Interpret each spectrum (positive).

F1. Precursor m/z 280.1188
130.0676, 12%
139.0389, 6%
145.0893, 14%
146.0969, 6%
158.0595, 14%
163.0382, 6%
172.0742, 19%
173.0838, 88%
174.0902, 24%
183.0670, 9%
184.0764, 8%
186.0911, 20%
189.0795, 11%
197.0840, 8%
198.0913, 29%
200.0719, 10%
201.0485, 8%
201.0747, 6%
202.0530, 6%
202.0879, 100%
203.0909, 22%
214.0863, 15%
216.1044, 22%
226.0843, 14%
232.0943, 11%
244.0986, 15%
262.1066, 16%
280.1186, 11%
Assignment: Ion C14H18NO5+, likely [M+H]+ of C14H17NO5; structure open. Retention time: 0.8 min.
Assigned peaks: 139.0389 C7H7O3+; 145.0893 C10H11N+•; 146.0969 C10H12N+; 173.0838 C11H11NO+•; 183.0670 C9H11O4+ loss of C5H7NO; 184.0764 C12H10NO+ loss of C2H8O4; 189.0795 C11H11NO2+•; 198.0913 C13H12NO+ loss of CH6O4; 200.0719 C12H10NO2+ loss of C2H8O3; 202.0879 C12H12NO2+ loss of C2H6O3; 214.0863 C13H12NO2+ loss of CH6O3; 216.1044 C13H14NO2+ loss of CH2O2 + H2O; 226.0843 C11H14O5+•; 244.0986 C14H14NO3+ loss of 2 H2O; 280.1186 C14H18NO5+ (precursor)

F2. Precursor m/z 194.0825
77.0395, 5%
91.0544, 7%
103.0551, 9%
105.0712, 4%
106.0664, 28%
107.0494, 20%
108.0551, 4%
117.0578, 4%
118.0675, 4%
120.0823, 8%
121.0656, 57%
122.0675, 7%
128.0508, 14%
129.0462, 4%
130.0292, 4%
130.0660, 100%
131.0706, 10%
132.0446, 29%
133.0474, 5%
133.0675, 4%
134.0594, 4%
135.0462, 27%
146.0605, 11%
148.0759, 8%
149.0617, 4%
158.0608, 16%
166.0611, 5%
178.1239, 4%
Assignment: Ion C10H12NO3+, likely [M+H]+ of C10H11NO3; structure open. Retention time: 0.9 min.
Assigned peaks: 77.0395 C6H5+; 91.0544 C7H7+; 103.0551 C8H7+ loss of C2H5NO3; 106.0664 C7H8N+ loss of C3H4O3; 107.0494 C7H7O+ loss of C3H5NO2; 120.0823 C8H10N+ loss of C2H2O3; 121.0656 C8H9O+ loss of C2H3NO2; 128.0508 C9H6N+ loss of CH6O3; 130.0660 C9H8N+ loss of CH2O2 + H2O; 132.0446 C8H6NO+ loss of C2H6O2; 146.0605 C9H8NO+ loss of CH4O2; 148.0759 C9H10NO+ loss of CH2O2; 158.0608 C10H8NO+ loss of 2 H2O

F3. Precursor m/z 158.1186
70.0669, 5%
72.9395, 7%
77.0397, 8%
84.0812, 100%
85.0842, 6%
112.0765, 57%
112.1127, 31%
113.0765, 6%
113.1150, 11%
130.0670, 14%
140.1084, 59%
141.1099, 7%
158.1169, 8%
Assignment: Ion C8H16NO2+, likely [M+H]+ of C8H15NO2; structure open. Retention time: 1.2 min.
Assigned peaks: 77.0397 C6H5+ loss of C2H11NO2; 84.0812 C5H10N+ loss of C3H6O2; 112.0765 C6H10NO+ loss of C2H6O; 112.1127 C7H14N+ loss of CH2O2; 140.1084 C8H14NO+ loss of H2O; 158.1169 C8H16NO2+ (precursor)
Ranked candidates for C8H15NO2 [M+H]+: 1-(3-hydroxypropyl)piperidin-2-one, O=C1CCCCN1CCCO: 0.16; something else: 0.84

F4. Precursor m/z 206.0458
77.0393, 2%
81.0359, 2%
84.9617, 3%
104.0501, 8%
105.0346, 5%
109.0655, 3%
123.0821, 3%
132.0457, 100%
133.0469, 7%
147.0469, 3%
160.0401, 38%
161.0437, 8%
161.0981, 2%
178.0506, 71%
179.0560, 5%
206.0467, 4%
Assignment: xanthurenic acid, C10H7NO4, [M+H]+, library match (level 2). SMILES O=C(O)c1cc(O)c2cccc(O)c2n1. (Organoheterocyclic compounds > Quinolines and derivatives). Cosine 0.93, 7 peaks. Retention time: 1.2 min.
Assigned peaks: 104.0501 C7H6N+; 132.0457 C8H6NO+ loss of C2H2O3; 160.0401 C9H6NO2+ loss of CH2O2; 178.0506 C9H8NO3+ loss of CO; 206.0467 C10H8NO4+ (precursor)

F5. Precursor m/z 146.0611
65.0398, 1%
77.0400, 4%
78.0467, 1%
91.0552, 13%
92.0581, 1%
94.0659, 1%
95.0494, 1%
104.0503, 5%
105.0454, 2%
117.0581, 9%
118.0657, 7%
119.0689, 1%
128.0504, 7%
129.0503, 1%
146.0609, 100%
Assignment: [M+H]+ of 4-Hydroxyquinoline (C9H7NO); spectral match. O=c1cc[nH]c2ccccc12 Stereochemistry is not determined. Class: Organoheterocyclic compounds > Quinolines and derivatives. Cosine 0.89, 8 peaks. Retention time: 1.2 min.
Assigned peaks: 65.0398 C5H5+ loss of C4H3NO; 77.0400 C6H5+ phenyl; 91.0552 C7H7+ loss of C2HNO; 104.0503 C7H6N+ loss of C2H2O; 117.0581 C8H7N+•; 118.0657 C8H8N+ loss of CO; 128.0504 C9H6N+ loss of H2O; 146.0609 C9H8NO+ (precursor)

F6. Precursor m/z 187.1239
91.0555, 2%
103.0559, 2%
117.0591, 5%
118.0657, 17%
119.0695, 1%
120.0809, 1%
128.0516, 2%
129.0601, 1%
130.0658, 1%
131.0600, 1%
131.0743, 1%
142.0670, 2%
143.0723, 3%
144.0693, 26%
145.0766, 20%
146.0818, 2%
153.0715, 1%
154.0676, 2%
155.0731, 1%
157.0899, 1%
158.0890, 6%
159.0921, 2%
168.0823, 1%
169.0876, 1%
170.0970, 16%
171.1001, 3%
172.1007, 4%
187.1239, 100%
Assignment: Ion C12H15N2+, likely [M+H]+ of C12H14N2; structure open. Retention time: 1.2 min.
Assigned peaks: 91.0555 C7H7+ loss of C5H8N2; 103.0559 C8H7+ loss of C4H8N2; 117.0591 C8H7N+•; 118.0657 C8H8N+ loss of C4H7N; 120.0809 C8H10N+ loss of C4H5N; 130.0658 C9H8N+ loss of C3H7N; 142.0670 C10H8N+ loss of C2H7N; 144.0693 C9H8N2+•; 145.0766 C9H9N2+ loss of C3H6; 170.0970 C12H12N+ loss of NH3; 187.1239 C12H15N2+ (precursor)

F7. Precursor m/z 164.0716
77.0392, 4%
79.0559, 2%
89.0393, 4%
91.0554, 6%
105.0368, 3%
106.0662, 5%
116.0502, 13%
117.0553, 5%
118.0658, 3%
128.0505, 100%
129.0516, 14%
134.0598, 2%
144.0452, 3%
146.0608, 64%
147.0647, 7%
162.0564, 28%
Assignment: Ion C9H10NO2+, likely [M+H]+ of C9H9NO2; structure open. Retention time: 1.3 min.
Assigned peaks: 89.0393 C7H5+ loss of C2H5NO2; 91.0554 C7H7+ loss of C2H3NO2; 106.0662 C7H8N+ loss of C2H2O2; 116.0502 C8H6N+ loss of CH4O2; 128.0505 C9H6N+ loss of 2 H2O; 146.0608 C9H8NO+ loss of H2O
Ranked candidates for C9H9NO2 [M+H]+: 3-hydroxy-3-methyloxindole, CC1(O)C(=O)Nc2ccccc21: 0.35; 2,3-dihydroindole-1-carboxylic acid, O=C(O)N1CCc2ccccc21: 0.05; 4-methyl-1,4-dihydro-3,1-benzoxazin-2-one, CC1OC(=O)Nc2ccccc21: 0.04; something else: 0.56

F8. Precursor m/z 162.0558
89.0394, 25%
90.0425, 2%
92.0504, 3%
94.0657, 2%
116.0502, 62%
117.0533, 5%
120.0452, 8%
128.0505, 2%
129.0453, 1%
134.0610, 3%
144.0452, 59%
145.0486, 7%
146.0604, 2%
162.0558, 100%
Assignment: The ion is C9H8NO2+. Class: Quinolines and derivatives. Possibly formed in the source. Retention time: 1.4 min.
Assigned peaks: 89.0394 C7H5+ loss of C2H3NO2; 92.0504 C6H6N+ loss of C3H2O2; 116.0502 C8H6N+ loss of CH2O2; 120.0452 C7H6NO+ loss of C2H2O; 134.0610 C8H8NO+ loss of CO; 144.0452 C9H6NO+ loss of H2O; 162.0558 C9H8NO2+ (precursor)

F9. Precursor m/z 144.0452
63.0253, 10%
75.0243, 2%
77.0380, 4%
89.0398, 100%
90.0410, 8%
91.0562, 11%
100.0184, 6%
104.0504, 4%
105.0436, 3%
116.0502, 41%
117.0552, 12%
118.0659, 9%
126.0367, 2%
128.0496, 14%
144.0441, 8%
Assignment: The ion is C9H6NO+. Possibly formed in the source. Retention time: 1.4 min.
Assigned peaks: 77.0380 C6H5+ loss of C3HNO; 89.0398 C7H5+ loss of C2HNO; 116.0502 C8H6N+ loss of CO; 144.0441 C9H6NO+ (precursor)

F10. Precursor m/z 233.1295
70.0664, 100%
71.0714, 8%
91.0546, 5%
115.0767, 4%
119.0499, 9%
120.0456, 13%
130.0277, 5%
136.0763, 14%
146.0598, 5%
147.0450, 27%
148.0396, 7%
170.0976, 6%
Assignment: Ion C13H17N2O2+, likely [M+H]+ of C13H16N2O2; structure open. Retention time: 1.4 min.
Assigned peaks: 70.0664 C4H8N+; 91.0546 C7H7+; 119.0499 C8H7O+; 120.0456 C7H6NO+; 136.0763 C8H10NO+ loss of C5H7NO; 147.0450 C9H7O2+ loss of C4H10N2; 148.0396 C8H6NO2+ loss of C5H11N; 170.0976 C12H12N+ loss of CH5NO2

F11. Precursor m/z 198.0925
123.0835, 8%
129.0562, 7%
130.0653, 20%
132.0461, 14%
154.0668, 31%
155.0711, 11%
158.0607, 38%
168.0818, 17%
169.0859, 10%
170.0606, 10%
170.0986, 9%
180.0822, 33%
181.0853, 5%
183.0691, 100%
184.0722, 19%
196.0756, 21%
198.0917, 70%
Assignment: The ion is C13H12NO+. Retention time: 1.6 min.
Assigned peaks: 130.0653 C9H8N+ loss of C4H4O; 132.0461 C8H6NO+ loss of C5H6; 154.0668 C11H8N+ loss of C2H4O; 158.0607 C10H8NO+ loss of C3H4; 168.0818 C12H10N+ loss of CH2O; 170.0606 C11H8NO+ loss of C2H4; 170.0986 C12H12N+ loss of CO; 180.0822 C13H10N+ loss of H2O; 183.0691 C12H9NO+•; 198.0917 C13H12NO+ (precursor)

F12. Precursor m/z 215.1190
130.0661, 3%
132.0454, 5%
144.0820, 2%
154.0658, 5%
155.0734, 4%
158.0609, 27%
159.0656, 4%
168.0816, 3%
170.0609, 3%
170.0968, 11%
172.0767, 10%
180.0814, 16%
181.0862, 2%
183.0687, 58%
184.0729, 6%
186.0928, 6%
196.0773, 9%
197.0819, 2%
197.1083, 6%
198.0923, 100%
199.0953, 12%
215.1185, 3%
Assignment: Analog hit: Huperzine A | CC=C1C2C=C(C)CC1(N)c1ccc(=O)[nH]c1C2 | [M+H]+ | delta -28.0313 | -C2H4. (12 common, 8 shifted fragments) So [M+H]+ of C13H14N2O. The formula is firmer than the structure. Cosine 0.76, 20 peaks. Retention time: 1.6 min.
Assigned peaks: 132.0454 C8H6NO+ loss of C5H9N; 144.0820 C10H10N+ loss of C3H5NO; 154.0658 C11H8N+ loss of C2H7NO; 158.0609 C10H8NO+ loss of C3H7N; 168.0816 C12H10N+ loss of CH5NO; 170.0609 C11H8NO+ loss of C2H7N; 170.0968 C12H12N+ loss of CH3NO; 172.0767 C11H10NO+ loss of C2H5N; 180.0814 C13H10N+ loss of H2O + NH3; 183.0687 C12H9NO+•; 186.0928 C12H12NO+ loss of CH3N; 198.0923 C13H12NO+ loss of NH3; 215.1185 C13H15N2O+ (precursor)

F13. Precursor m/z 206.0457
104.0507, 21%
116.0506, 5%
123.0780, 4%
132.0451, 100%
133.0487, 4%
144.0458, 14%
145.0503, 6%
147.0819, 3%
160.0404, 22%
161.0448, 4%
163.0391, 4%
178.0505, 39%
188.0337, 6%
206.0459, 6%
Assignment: Level 2: xanthurenic acid | C10H7NO4 | [M+H]+ | O=C(O)c1cc(O)c2cccc(O)c2n1. Class: Quinolines and derivatives. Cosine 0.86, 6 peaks. Retention time: 1.7 min.
Assigned peaks: 104.0507 C7H6N+; 132.0451 C8H6NO+ loss of C2H2O3; 160.0404 C9H6NO2+ loss of CH2O2; 178.0505 C9H8NO3+ loss of CO; 206.0459 C10H8NO4+ (precursor)

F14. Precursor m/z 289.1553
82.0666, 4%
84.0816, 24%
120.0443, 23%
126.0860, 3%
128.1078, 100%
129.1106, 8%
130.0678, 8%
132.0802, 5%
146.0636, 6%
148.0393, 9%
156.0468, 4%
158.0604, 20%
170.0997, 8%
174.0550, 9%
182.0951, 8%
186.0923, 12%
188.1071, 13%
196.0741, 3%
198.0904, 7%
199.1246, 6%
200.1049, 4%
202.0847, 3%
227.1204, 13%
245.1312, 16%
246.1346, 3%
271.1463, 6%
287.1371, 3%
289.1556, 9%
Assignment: Ion C16H21N2O3+, likely [M+H]+ of C16H20N2O3; structure open. Retention time: 1.8 min.
Assigned peaks: 82.0666 C5H8N+; 84.0816 C5H10N+; 120.0443 C7H6NO+; 128.1078 C7H14NO+; 148.0393 C8H6NO2+; 158.0604 C10H8NO+; 174.0550 C10H8NO2+; 186.0923 C12H12NO+; 188.1071 C12H14NO+; 199.1246 C13H15N2+ loss of C3H6O3; 227.1204 C14H15N2O+ loss of C2H6O2; 245.1312 C14H17N2O2+ loss of C2H4O; 271.1463 C16H19N2O2+ loss of H2O; 289.1556 C16H21N2O3+ (precursor)
Ranked candidates: Cc1cccc(C(=O)O)c1NC(=O)C1CCCCN1CCO as [M+H-H2O]+ (in silico): 0.06; Oc1cccc(-c2cc(C(O)CN3CCCCC3)no2)c1 as [M+H]+: 0.04; something else: 0.90

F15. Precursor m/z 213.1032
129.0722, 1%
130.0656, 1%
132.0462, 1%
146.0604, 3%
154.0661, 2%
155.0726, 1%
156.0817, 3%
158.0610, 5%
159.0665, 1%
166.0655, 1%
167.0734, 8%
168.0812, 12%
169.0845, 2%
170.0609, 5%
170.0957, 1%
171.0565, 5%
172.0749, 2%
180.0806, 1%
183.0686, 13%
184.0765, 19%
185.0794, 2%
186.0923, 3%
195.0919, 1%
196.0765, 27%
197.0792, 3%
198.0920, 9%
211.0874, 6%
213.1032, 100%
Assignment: The ion is best explained as C13H13N2O+. Retention time: 1.8 min.
Assigned peaks: 146.0604 C9H8NO+ loss of C4H5N; 154.0661 C11H8N+ loss of C2H5NO; 156.0817 C11H10N+ loss of C2H3NO; 158.0610 C10H8NO+ loss of C3H5N; 166.0655 C12H8N+ loss of CH5NO; 167.0734 C12H9N+•; 168.0812 C12H10N+ loss of CH3NO; 170.0609 C11H8NO+ loss of C2H5N; 171.0565 C10H7N2O+ loss of C3H6; 183.0686 C12H9NO+•; 184.0765 C12H10NO+ loss of CH3N; 186.0923 C12H12NO+ loss of HCN; 196.0765 C13H10NO+ loss of NH3; 213.1032 C13H13N2O+ (precursor)

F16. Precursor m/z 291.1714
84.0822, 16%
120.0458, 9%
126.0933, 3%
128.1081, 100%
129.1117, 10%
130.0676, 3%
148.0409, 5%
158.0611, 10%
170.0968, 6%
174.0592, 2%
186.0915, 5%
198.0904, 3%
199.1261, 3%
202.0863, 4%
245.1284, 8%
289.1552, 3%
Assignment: Ion C16H23N2O3+, likely [M+H]+ of C16H22N2O3; structure open. Retention time: 1.8 min.
Assigned peaks: 84.0822 C5H10N+; 120.0458 C7H6NO+; 128.1081 C7H14NO+; 148.0409 C8H6NO2+; 158.0611 C10H8NO+; 170.0968 C12H12N+; 186.0915 C12H12NO+; 202.0863 C12H12NO2+ loss of C4H11NO

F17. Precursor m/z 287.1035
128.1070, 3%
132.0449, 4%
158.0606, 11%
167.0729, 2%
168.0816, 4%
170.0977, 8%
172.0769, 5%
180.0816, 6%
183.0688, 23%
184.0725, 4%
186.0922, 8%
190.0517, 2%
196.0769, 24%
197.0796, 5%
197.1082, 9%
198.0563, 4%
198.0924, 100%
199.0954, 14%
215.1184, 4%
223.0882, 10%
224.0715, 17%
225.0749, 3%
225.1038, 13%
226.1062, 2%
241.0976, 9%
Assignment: Ion C15H15N2O4+, likely [M+H]+ of C15H14N2O4; structure open. Retention time: 2.0 min.
Assigned peaks: 158.0606 C10H8NO+; 168.0816 C12H10N+; 170.0977 C12H12N+; 172.0769 C11H10NO+; 180.0816 C13H10N+; 183.0688 C12H9NO+•; 186.0922 C12H12NO+; 196.0769 C13H10NO+ loss of C2H5NO3; 197.1082 C13H13N2+ loss of C2H2O4; 198.0563 C12H8NO2+ loss of C3H7NO2; 198.0924 C13H12NO+ loss of C2H3NO3; 215.1184 C13H15N2O+ loss of C2O3; 223.0882 C14H11N2O+ loss of CH2O2 + H2O; 224.0715 C14H10NO2+ loss of CH5NO2; 225.1038 C14H13N2O+ loss of CH2O3; 241.0976 C14H13N2O2+ loss of CH2O2

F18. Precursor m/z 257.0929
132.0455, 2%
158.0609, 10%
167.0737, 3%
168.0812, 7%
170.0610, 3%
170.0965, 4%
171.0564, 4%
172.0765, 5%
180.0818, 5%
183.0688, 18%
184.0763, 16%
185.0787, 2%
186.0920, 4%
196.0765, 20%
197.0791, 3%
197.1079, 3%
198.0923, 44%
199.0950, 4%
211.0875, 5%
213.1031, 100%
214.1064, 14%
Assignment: Ion C14H13N2O3+, likely [M+H]+ of C14H12N2O3; structure open. Retention time: 2.0 min.
Assigned peaks: 158.0609 C10H8NO+ loss of C4H5NO2; 168.0812 C12H10N+ loss of C2H3NO3; 170.0965 C12H12N+ loss of C2HNO3; 171.0564 C10H7N2O+ loss of C4H6O2; 172.0765 C11H10NO+ loss of C3H3NO2; 180.0818 C13H10N+ loss of CH3NO3; 183.0688 C12H9NO+•; 184.0763 C12H10NO+ loss of C2H3NO2; 196.0765 C13H10NO+ loss of CH3NO2; 198.0923 C13H12NO+ loss of CHNO2; 211.0875 C13H11N2O+ loss of CH2O2; 213.1031 C13H13N2O+ loss of CO2

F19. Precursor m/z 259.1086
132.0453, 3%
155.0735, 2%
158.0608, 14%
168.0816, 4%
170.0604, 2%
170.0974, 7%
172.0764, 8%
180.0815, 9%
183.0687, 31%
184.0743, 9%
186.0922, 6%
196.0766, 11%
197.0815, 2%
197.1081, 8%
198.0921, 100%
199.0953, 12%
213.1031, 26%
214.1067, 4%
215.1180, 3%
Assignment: Ion C14H15N2O3+, likely [M+H]+ of C14H14N2O3; structure open. Retention time: 2.0 min.
Assigned peaks: 158.0608 C10H8NO+; 170.0974 C12H12N+ loss of C2H3NO3; 172.0764 C11H10NO+ loss of C3H5NO2; 180.0815 C13H10N+ loss of CH5NO3; 183.0687 C12H9NO+•; 186.0922 C12H12NO+ loss of C2H3NO2; 196.0766 C13H10NO+ loss of CH5NO2; 197.1081 C13H13N2+ loss of CH2O3; 198.0921 C13H12NO+ loss of CH3NO2; 213.1031 C13H13N2O+ loss of CH2O2
Ranked candidates for C14H14N2O3 [M+H]+: O=C(O)c1nc2ccccc2c(O)c1C1CCCN1: 0.10; something else: 0.90

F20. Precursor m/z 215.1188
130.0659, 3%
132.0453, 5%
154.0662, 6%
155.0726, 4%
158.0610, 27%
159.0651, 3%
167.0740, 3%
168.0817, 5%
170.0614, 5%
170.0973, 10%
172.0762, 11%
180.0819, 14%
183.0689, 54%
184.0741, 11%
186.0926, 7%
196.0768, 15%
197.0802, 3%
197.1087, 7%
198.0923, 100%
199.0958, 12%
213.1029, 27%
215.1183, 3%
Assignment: The ion is C13H15N2O+. Retention time: 2.1 min.
Assigned peaks: 132.0453 C8H6NO+ loss of C5H9N; 154.0662 C11H8N+ loss of C2H7NO; 158.0610 C10H8NO+ loss of C3H7N; 168.0817 C12H10N+ loss of CH5NO; 170.0614 C11H8NO+ loss of C2H7N; 170.0973 C12H12N+ loss of CH3NO; 172.0762 C11H10NO+ loss of C2H5N; 180.0819 C13H10N+ loss of H2O + NH3; 183.0689 C12H9NO+•; 186.0926 C12H12NO+ loss of CH3N; 197.1087 C13H13N2+ loss of H2O; 198.0923 C13H12NO+ loss of NH3; 215.1183 C13H15N2O+ (precursor)

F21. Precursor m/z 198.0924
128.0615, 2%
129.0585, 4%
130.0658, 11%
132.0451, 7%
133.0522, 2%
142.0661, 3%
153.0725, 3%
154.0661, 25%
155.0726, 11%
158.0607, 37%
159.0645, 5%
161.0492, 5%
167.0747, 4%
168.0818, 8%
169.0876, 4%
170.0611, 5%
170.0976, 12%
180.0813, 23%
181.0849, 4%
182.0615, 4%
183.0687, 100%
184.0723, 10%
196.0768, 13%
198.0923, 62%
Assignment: The ion is C13H12NO+. Co-elutes with F20, which gives this ion as a fragment: possibly formed in the source. Retention time: 2.1 min.
Assigned peaks: 130.0658 C9H8N+ loss of C4H4O; 132.0451 C8H6NO+ loss of C5H6; 154.0661 C11H8N+ loss of C2H4O; 158.0607 C10H8NO+ loss of C3H4; 168.0818 C12H10N+ loss of CH2O; 170.0611 C11H8NO+ loss of C2H4; 170.0976 C12H12N+ loss of CO; 180.0813 C13H10N+ loss of H2O; 182.0615 C12H8NO+ loss of CH4; 183.0687 C12H9NO+•; 198.0923 C13H12NO+ (precursor)

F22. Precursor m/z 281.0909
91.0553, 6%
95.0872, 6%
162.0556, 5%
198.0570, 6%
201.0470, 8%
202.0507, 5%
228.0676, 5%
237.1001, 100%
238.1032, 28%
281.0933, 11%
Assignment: Ion C14H14N2NaO3+, likely [M+Na]+ of C14H14N2O3; structure open. This ion alone may not settle the call. Retention time: 2.1 min.
Assigned peaks: 91.0553 C7H7+; 95.0872 C7H11+; 162.0556 C9H8NO2+; 198.0570 C12H8NO2+ loss of C2H6NNaO; 202.0507 C11H8NO3+ loss of C3H6NNa; 228.0676 C13H10NO3+ loss of CH4NNa; 237.1001 C13H14N2NaO+ loss of CO2; 281.0933 C14H14N2NaO3+ (precursor)

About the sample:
Source given for the study: food metagenome
Instrument: maXis
Study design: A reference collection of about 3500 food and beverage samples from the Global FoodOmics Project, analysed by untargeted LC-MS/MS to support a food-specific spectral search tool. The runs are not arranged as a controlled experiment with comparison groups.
Material: food and beverage
Extract: ethanol
Method: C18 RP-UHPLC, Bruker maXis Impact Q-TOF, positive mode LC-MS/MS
Title: Global Foodomics dataset 3500
